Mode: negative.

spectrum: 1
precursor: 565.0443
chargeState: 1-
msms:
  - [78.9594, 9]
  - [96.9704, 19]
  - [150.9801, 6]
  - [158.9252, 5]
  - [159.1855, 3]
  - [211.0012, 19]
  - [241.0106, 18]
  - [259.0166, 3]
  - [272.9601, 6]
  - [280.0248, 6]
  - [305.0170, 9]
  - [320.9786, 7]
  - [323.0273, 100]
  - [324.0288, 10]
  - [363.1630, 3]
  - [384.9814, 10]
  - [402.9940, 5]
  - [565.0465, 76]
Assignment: C15H24N2O17P2, [M-H]-: Uridine diphosphate glucose or an isomer (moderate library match). O=c1ccn(C2OC(COP(=O)(O)OP(=O)(O)OC3OC(CO)C(O)C(O)C3O)C(O)C2O)c(=O)[nH]1. Retention time: 2.0 min. Collision energy 15.
Peak formulas, by exact mass: 78.9594: O3P-; 96.9704: H2O4P-; 150.9801: C3H4O5P-; 565.0465: C15H23N2O17P2- (precursor)

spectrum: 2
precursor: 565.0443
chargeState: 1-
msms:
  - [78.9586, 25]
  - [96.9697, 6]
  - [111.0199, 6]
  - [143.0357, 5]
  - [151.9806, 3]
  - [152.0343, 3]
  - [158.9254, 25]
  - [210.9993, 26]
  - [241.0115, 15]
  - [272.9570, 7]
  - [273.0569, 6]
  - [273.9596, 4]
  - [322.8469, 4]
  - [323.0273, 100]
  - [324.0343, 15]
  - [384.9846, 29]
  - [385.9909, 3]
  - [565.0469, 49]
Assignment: [M-H]- of C15H24N2O17P2. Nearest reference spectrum Uridine diphosphate glucose, O=c1ccn(C2OC(COP(=O)(O)OP(=O)(O)OC3OC(CO)C(O)C(O)C3O)C(O)C2O)c(=O)[nH]1; the fit is partial, so an isomer is as likely. Retention time: 2.0 min. Collision energy 15.
Peak formulas, by exact mass: 78.9586: O3P-; 96.9697: H2O4P-; 111.0199: C4H3N2O2-; 384.9846: C9H11N2O11P2- (loss of C6H12O6); 565.0469: C15H23N2O17P2- (precursor)

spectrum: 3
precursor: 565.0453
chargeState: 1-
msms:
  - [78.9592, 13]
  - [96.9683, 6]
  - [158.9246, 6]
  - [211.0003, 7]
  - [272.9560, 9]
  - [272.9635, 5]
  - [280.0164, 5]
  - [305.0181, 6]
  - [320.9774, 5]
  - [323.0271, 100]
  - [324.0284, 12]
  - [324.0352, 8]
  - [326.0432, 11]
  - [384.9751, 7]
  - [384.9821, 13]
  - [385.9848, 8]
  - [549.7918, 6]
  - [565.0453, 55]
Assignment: Level 3: C15H24N2O17P2 | [M-H]- | Uridine diphosphate glucose or isomer | O=c1ccn(C2OC(COP(=O)(O)OP(=O)(O)OC3OC(CO)C(O)C(O)C3O)C(O)C2O)c(=O)[nH]1. Retention time: 2.1 min. Collision energy 15.
Peak formulas, by exact mass: 78.9592: O3P-; 565.0453: C15H23N2O17P2- (precursor)

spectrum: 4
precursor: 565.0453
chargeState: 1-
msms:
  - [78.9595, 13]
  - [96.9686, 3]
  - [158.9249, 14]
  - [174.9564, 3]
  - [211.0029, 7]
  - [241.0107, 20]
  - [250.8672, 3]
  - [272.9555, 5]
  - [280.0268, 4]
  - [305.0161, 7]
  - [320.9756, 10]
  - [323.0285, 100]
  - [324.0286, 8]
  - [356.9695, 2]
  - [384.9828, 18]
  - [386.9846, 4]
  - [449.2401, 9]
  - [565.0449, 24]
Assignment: Level 3: C15H24N2O17P2 | [M-H]- | Uridine diphosphate glucose or isomer | O=c1ccn(C2OC(COP(=O)(O)OP(=O)(O)OC3OC(CO)C(O)C(O)C3O)C(O)C2O)c(=O)[nH]1. Retention time: 2.1 min. Collision energy 15.
Peak formulas, by exact mass: 78.9595: O3P-; 96.9686: H2O4P-; 565.0449: C15H23N2O17P2- (precursor)

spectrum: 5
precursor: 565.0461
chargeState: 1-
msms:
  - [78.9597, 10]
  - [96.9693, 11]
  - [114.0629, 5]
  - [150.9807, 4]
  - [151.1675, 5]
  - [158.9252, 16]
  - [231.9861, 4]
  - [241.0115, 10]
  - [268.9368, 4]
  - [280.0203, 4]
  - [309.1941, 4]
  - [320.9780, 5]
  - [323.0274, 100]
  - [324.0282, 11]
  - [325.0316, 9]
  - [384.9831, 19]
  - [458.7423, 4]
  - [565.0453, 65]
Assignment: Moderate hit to Uridine diphosphate glucose, n1(C2OC(COP(=O)(O)OP(=O)(O)OC3OC(CO)C(O)C(O)C3O)C(O)C2O)ccc(=O)[nH]c1=O; C15H24N2O17P2 as [M-H]-. The formula is firmer than the structure. Retention time: 2.2 min. Collision energy 15.
Peak formulas, by exact mass: 78.9597: O3P-; 96.9693: H2O4P-; 150.9807: C3H4O5P-; 565.0453: C15H23N2O17P2- (precursor)

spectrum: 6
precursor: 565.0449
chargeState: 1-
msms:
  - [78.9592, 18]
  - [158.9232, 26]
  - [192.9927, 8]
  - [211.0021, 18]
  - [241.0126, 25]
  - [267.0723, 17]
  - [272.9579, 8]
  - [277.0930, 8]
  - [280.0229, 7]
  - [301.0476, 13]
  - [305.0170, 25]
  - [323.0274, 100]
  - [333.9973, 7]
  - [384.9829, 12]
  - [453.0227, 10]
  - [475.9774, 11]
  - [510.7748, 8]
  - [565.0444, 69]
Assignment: The ion is C15H23N2O17P2-. (p = 1.00). Retention time: 2.3 min. Collision energy 15.
Peak formulas, by exact mass: 78.9592: O3P-; 192.9927: C4H7N2O3P2-; 211.0021: C5H8O7P-; 241.0126: C6H10O8P-; 280.0229: C8H11NO8P-; 565.0444: C15H23N2O17P2- (precursor)

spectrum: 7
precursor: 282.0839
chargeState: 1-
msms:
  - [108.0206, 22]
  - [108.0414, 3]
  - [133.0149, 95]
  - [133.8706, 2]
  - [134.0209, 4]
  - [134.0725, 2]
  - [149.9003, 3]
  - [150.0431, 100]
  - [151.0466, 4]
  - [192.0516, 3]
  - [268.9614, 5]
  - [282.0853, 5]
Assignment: The ion is C10H12N5O5-. Class: Purine nucleosides. (p = 1.00). Retention time: 2.4 min. Collision energy 15.
Peak formulas, by exact mass: 108.0206: C4H2N3O- (loss of C6H10N2O4); 150.0431: C5H4N5O- (loss of C5H8O4); 282.0853: C10H12N5O5- (precursor)

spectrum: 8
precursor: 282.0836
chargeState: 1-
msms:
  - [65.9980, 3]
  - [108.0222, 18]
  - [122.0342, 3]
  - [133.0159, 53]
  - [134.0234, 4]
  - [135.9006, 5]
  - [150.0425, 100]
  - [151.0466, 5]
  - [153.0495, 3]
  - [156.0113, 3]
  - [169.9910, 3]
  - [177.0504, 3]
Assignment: The ion is C10H12N5O5-. (p = 1.00). Retention time: 2.5 min. Collision energy 15.
Peak formulas, by exact mass: 108.0222: C6H4O2-•; 150.0425: C5H4N5O- (loss of C5H8O4)

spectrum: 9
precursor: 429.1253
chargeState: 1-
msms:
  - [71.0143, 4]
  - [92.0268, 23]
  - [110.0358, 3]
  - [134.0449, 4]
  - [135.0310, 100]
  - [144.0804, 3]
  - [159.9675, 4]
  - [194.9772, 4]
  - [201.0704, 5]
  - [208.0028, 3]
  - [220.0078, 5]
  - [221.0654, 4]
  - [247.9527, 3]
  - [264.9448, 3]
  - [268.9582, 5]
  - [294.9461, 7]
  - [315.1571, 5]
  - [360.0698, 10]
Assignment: C16H21N4O10-; most likely C16H22N4O10 as [M-H]-. No structure assigned. (p = 0.92). Retention time: 2.8 min. Collision energy 15.
Peak formulas, by exact mass: 92.0268: C6H4O-•; 360.0698: C12H14N3O10- (loss of C4H7N)

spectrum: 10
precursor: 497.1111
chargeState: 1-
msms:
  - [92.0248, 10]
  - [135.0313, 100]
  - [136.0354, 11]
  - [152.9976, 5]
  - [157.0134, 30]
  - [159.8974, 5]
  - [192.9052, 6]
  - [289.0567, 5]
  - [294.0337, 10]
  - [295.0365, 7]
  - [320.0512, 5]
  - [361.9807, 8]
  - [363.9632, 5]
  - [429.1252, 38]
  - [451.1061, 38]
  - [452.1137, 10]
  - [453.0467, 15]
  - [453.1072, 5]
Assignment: The ion is C17H22N4NaO12-. Class: Purine nucleosides. Another ion of the same compound would help confirm this. (p = 0.96). Retention time: 2.8 min. Collision energy 15.
Peak formulas, by exact mass: 92.0248: C4H2N3-; 294.0337: C9H9N3NaO7-; 451.1061: C16H20N4NaO10- (loss of CH2O2)

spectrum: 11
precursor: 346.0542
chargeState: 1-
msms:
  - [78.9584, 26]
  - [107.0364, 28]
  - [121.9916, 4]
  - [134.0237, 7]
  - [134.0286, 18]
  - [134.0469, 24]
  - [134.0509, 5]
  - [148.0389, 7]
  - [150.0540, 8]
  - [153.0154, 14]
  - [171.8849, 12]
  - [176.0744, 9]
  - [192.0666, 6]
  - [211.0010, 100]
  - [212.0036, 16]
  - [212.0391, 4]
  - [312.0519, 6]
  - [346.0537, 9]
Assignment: The ion is C10H13N5O7P-. (p = 1.00). Retention time: 2.8 min. Collision energy 15.
Peak formulas, by exact mass: 78.9584: O3P-; 107.0364: C4H3N4-; 346.0537: C10H13N5O7P- (precursor)

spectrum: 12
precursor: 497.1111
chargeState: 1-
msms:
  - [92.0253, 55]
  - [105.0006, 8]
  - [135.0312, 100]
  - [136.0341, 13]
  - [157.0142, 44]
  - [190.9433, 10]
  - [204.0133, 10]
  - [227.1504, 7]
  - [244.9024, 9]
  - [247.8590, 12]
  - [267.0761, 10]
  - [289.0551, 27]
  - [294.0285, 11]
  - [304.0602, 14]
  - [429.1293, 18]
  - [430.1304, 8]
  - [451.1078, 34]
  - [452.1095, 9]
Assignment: The ion is C17H22N4NaO12-. Another ion of the same compound would help confirm this. (p = 0.95). Retention time: 2.8 min. Collision energy 15.
Peak formulas, by exact mass: 92.0253: C4H2N3-; 204.0133: C4H7NNaO7-; 429.1293: C16H21N4O10- (loss of CHNaO2); 451.1078: C16H20N4NaO10- (loss of CH2O2)

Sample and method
Mass spectrometer: Waters SYNAPT G2-S
